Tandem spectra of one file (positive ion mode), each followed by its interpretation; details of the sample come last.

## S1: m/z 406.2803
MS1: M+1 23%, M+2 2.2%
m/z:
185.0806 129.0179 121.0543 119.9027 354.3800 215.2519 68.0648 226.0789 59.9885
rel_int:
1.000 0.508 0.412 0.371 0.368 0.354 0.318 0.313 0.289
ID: Unknown. Retention time: 3.0 min.

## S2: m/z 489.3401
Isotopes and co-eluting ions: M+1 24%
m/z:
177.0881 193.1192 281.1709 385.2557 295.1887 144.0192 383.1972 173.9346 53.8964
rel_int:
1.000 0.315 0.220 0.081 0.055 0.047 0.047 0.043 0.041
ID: Not annotated. Retention time: 2.5 min.

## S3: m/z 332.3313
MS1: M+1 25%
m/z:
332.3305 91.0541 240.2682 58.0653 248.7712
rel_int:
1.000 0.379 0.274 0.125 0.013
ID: Benzyl-dimethyl-tetradecylammonium, CCCCCCCCCCCCCC[N+](C)(C)Cc1ccccc1 or a close isomer (C23H42N, [M]+). Class: Benzene and substituted derivatives. Retention time: 2.9 min.
Candidates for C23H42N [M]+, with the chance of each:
- Benzyl-dimethyl-tetradecylammonium, CCCCCCCCCCCCCC[N+](C)(C)Cc1ccccc1, p=0.97
- not listed, p=0.03

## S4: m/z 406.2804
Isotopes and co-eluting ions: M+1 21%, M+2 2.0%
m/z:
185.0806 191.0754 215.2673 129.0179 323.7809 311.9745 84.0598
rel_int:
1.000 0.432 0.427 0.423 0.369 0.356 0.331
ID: Not annotated. Retention time: 2.8 min.

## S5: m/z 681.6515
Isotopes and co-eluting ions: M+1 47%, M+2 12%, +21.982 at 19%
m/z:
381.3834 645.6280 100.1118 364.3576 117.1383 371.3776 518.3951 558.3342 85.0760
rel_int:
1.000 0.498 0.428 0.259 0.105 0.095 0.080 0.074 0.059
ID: Ion C42H85N2O4+, likely [M+H]+ of C42H84N2O4; structure open. Class: Fatty Acyls. Retention time: 2.9 min.
Candidates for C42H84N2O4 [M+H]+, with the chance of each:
- CCCCCCC(O)CCCCCCCCCCC(=O)NCCCCCCNC(=O)CCCCCCCCCCC(O)CCCCCC, p=0.30
- not listed, p=0.70

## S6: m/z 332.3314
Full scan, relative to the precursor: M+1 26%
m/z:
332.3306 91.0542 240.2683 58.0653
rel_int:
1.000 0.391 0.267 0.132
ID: Benzyl-dimethyl-tetradecylammonium, CCCCCCCCCCCCCC[N+](C)(C)Cc1ccccc1 or a close isomer (C23H42N, [M]+). Class: Benzene and substituted derivatives. Retention time: 2.8 min.
Candidates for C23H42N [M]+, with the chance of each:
- Benzyl-dimethyl-tetradecylammonium, CCCCCCCCCCCCCC[N+](C)(C)Cc1ccccc1, p=0.97
- not listed, p=0.03

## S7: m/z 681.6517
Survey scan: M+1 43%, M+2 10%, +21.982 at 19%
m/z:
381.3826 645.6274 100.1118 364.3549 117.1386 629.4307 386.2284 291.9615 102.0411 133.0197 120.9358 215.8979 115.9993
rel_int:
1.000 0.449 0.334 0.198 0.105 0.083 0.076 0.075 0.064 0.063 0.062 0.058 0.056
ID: Ion C42H85N2O4+, likely [M+H]+ of C42H84N2O4; structure open. Class: Fatty Acyls. Retention time: 3.2 min.
Candidates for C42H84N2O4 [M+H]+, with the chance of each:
- CCCCCCC(O)CCCCCCCCCCC(=O)NCCCCCCNC(=O)CCCCCCCCCCC(O)CCCCCC, p=0.30
- not listed, p=0.70

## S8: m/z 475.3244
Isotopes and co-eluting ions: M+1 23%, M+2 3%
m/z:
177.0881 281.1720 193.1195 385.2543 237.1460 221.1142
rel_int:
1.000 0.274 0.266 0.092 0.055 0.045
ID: Unassigned. Retention time: 2.5 min.

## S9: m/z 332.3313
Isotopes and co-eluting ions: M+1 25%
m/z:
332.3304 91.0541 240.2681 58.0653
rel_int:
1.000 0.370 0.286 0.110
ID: Ion formula C23H42N+; adduct and structure open. Class: Benzene and substituted derivatives. Retention time: 2.6 min.

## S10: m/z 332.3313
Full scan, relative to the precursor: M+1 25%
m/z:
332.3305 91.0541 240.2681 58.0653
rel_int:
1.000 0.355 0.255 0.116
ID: Ion formula C23H42N+; adduct and structure open. Class: Benzene and substituted derivatives. Retention time: 2.5 min.

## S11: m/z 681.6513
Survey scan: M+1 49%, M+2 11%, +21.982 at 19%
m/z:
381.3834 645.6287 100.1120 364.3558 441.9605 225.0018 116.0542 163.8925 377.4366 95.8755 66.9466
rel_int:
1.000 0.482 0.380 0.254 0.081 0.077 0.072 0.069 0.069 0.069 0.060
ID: Ion C42H85N2O4+, likely [M+H]+ of C42H84N2O4; structure open. Class: Fatty Acyls. Retention time: 2.8 min.
Candidates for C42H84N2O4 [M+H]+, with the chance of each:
- CCCCCCC(O)CCCCCCCCCCC(=O)NCCCCCCNC(=O)CCCCCCCCCCC(O)CCCCCC, p=0.30
- not listed, p=0.70

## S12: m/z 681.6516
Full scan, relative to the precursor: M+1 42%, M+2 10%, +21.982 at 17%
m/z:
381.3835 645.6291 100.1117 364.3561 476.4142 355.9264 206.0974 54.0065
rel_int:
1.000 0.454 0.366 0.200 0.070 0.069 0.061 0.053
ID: Ion C42H85N2O4+, likely [M+H]+ of C42H84N2O4; structure open. Class: Fatty Acyls. Retention time: 3.1 min.
Candidates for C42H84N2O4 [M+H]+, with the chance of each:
- CCCCCCC(O)CCCCCCCCCCC(=O)NCCCCCCNC(=O)CCCCCCCCCCC(O)CCCCCC, p=0.30
- not listed, p=0.70

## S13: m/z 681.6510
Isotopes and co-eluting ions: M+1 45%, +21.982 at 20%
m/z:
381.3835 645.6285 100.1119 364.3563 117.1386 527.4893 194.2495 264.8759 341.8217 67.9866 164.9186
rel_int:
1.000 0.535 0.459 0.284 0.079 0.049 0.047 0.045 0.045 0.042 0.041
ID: Ion C42H85N2O4+, likely [M+H]+ of C42H84N2O4; structure open. Class: Fatty Acyls. Retention time: 2.4 min.
Candidates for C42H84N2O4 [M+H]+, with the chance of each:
- CCCCCCC(O)CCCCCCCCCCC(=O)NCCCCCCNC(=O)CCCCCCCCCCC(O)CCCCCC, p=0.30
- not listed, p=0.70

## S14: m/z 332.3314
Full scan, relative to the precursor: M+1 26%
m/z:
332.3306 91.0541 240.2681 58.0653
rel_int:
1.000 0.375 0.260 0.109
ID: Ion formula C23H42N+; adduct and structure open. Class: Benzene and substituted derivatives. Retention time: 2.7 min.

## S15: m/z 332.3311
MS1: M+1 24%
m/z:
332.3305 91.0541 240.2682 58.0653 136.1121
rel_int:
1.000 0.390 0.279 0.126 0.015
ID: Ion formula C23H42N+; adduct and structure open. Class: Benzene and substituted derivatives. Retention time: 2.4 min.

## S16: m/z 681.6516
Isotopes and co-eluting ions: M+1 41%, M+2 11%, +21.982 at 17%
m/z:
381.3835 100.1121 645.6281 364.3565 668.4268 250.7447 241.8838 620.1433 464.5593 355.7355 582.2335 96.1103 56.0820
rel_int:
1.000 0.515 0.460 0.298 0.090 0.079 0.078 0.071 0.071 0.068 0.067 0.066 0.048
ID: Ion C42H85N2O4+, likely [M+H]+ of C42H84N2O4; structure open. Class: Fatty Acyls. Retention time: 3.0 min.
Candidates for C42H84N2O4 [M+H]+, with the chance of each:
- CCCCCCC(O)CCCCCCCCCCC(=O)NCCCCCCNC(=O)CCCCCCCCCCC(O)CCCCCC, p=0.30
- not listed, p=0.70

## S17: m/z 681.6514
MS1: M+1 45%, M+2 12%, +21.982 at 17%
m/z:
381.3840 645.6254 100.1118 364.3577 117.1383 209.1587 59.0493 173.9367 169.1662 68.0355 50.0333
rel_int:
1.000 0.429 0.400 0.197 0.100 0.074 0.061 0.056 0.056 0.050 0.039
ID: Ion C42H85N2O4+, likely [M+H]+ of C42H84N2O4; structure open. Class: Fatty Acyls. Retention time: 2.6 min.
Candidates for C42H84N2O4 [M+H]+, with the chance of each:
- CCCCCCC(O)CCCCCCCCCCC(=O)NCCCCCCNC(=O)CCCCCCCCCCC(O)CCCCCC, p=0.30
- not listed, p=0.70

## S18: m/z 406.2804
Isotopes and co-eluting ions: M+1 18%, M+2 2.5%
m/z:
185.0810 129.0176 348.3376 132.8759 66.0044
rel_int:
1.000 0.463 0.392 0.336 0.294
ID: No confident match or formula. Retention time: 2.7 min.

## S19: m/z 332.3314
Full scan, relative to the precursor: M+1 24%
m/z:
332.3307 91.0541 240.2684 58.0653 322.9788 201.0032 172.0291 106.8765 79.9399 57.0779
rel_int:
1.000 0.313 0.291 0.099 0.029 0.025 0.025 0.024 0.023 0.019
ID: Benzyl-dimethyl-tetradecylammonium, CCCCCCCCCCCCCC[N+](C)(C)Cc1ccccc1 or a close isomer (C23H42N, [M]+). Class: Benzene and substituted derivatives. Retention time: 3.0 min.
Candidates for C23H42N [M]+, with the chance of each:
- Benzyl-dimethyl-tetradecylammonium, CCCCCCCCCCCCCC[N+](C)(C)Cc1ccccc1, p=0.94
- not listed, p=0.06

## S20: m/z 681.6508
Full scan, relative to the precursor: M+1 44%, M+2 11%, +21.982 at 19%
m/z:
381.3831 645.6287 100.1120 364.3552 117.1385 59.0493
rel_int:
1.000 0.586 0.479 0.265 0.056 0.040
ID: Ion C42H85N2O4+, likely [M+H]+ of C42H84N2O4; structure open. Class: Fatty Acyls. Retention time: 2.2 min.
Candidates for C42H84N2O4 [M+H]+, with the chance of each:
- CCCCCCC(O)CCCCCCCCCCC(=O)NCCCCCCNC(=O)CCCCCCCCCCC(O)CCCCCC, p=0.30
- not listed, p=0.70

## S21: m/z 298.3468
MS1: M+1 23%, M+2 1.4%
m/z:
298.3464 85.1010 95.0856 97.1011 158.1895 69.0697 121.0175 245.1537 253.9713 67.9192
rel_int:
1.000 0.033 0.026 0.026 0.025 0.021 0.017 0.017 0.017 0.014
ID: Ion formula C20H44N+; adduct and structure open. Class: Organonitrogen compounds. Retention time: 2.3 min.

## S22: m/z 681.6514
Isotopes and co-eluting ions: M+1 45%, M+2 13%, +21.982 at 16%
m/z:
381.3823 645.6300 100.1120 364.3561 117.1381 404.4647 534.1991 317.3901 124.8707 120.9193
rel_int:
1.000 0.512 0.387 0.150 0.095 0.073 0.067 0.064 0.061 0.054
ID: Ion C42H85N2O4+, likely [M+H]+ of C42H84N2O4; structure open. Class: Fatty Acyls. Retention time: 2.7 min.
Candidates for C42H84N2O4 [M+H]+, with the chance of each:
- CCCCCCC(O)CCCCCCCCCCC(=O)NCCCCCCNC(=O)CCCCCCCCCCC(O)CCCCCC, p=0.30
- not listed, p=0.70

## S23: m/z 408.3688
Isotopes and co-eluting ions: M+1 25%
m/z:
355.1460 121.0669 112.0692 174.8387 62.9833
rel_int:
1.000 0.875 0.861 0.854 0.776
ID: Not annotated. Retention time: 2.8 min.

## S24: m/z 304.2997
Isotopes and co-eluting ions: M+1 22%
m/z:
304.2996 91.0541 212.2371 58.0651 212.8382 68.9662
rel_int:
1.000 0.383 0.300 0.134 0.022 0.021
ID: Benzododecinium, CCCCCCCCCCCC[N+](C)(C)Cc1ccccc1 or a close isomer (C21H38N, [M]+). Class: Benzene and substituted derivatives. Retention time: 2.3 min.
Candidates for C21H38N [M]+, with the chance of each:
- Benzododecinium, CCCCCCCCCCCC[N+](C)(C)Cc1ccccc1, p=0.97
- not listed, p=0.03

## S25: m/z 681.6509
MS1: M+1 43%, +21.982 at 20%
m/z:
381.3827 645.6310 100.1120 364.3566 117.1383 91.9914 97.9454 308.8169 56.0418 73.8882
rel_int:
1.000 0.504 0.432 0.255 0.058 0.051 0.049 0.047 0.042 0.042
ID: Ion C42H85N2O4+, likely [M+H]+ of C42H84N2O4; structure open. Class: Fatty Acyls. Retention time: 2.5 min.
Candidates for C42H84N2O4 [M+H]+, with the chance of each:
- CCCCCCC(O)CCCCCCCCCCC(=O)NCCCCCCNC(=O)CCCCCCCCCCC(O)CCCCCC, p=0.30
- not listed, p=0.70

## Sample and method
Species: Homo sapiens
MS platform: Thermo Q Exactive Orbitrap
Method: reversed phase C30, positive mode
Time: 24 hours
Material: lung cancer cells
Strain: A549
Genotype: wild type
Run details: treatment: 10pc FBS and [U-13C6] glucose
Study: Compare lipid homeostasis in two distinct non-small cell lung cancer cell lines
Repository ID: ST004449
